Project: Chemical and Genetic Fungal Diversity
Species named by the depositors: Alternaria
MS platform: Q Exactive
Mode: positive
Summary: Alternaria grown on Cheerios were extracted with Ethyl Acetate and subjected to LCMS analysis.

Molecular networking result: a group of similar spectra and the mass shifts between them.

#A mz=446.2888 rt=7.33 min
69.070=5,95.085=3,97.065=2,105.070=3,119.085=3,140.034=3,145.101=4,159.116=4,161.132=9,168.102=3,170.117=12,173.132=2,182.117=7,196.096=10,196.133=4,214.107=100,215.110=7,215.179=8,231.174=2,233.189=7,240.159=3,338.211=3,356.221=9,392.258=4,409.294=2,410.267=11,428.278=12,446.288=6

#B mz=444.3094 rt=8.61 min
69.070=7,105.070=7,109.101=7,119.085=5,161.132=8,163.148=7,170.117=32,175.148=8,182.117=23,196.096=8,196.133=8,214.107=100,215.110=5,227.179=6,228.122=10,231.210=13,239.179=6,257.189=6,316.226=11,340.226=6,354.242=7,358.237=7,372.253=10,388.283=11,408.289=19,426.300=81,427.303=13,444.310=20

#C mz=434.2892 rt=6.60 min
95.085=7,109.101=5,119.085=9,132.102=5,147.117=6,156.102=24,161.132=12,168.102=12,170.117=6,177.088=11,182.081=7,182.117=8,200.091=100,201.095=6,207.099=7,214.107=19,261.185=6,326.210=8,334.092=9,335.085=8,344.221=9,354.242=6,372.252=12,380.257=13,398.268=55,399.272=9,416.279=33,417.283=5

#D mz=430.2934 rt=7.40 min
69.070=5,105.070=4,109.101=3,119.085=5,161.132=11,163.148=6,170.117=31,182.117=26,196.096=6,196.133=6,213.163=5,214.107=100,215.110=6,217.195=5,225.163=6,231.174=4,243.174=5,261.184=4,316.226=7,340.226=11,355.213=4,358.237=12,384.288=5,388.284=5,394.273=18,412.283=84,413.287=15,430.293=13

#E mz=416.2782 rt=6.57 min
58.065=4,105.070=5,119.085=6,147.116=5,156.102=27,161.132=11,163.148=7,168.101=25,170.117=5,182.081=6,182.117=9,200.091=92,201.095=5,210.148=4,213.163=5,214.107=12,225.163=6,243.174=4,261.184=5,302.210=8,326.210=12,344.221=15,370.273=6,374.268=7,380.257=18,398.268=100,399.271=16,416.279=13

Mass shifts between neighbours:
D = E +CH2 (14.015)
B = D +CH2 (14.016)
A = D +O (15.995)
C = E +H2O (18.011)

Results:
D: [M+H]+ of C26H39NO4; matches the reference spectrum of CCC(C)c1c(O)c(C(=O)C2C3C(C)CC(C)CC3C=CC2C2(C)OC2C)c(O)n1C.
E: Fragment formulas: 398.268 C25H36NO3+, 200.091 C9H14NO4+, 168.101 C9H14NO2+, 156.102 C8H14NO2+. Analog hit: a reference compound | CCC(C)c1c(O)c(C(=O)C2C3C(C)CC(C)CC3C=CC2C2(C)OC2C)c(O)n1C | [M+H]+ | delta -14.0157 | -CH2. Likely C25H37NO4, observed as [M+H]+. Suggests one CH2 fewer (demethylated form or lower homolog). The link is tentative.
B: Fragments: 426.300 C27H40NO3+, 214.107 C10H16NO4+, 182.117 C10H16NO2+, 170.117 C9H16NO2+. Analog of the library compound (CCC(C)c1c(O)c(C(=O)C2C3C(C)CC(C)CC3C=CC2C2(C)OC2C)c(O)n1C); mass difference +14.0157, +CH2. So [M+H]+ of C27H41NO4. Probably one more CH2 (methylated form or homolog); the site is not known. The scaffold is a hypothesis.
A: Assigned ions: 428.278 C26H38NO4+, 410.267 C26H36NO3+, 214.107 C10H16NO4+, 170.117 C9H16NO2+. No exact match. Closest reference: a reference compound, CCC(C)c1c(O)c(C(=O)C2C3C(C)CC(C)CC3C=CC2C2(C)OC2C)c(O)n1C ([M+H]+ 430.2952), shifted by +15.9949 (+O). That gives C26H39NO5 ([M+H]+). Probably an extra oxygen (hydroxylated or oxidized form); the site is not known. Treat the relationship as a lead only.
C: Composition C25H40NO5+; not identified further.
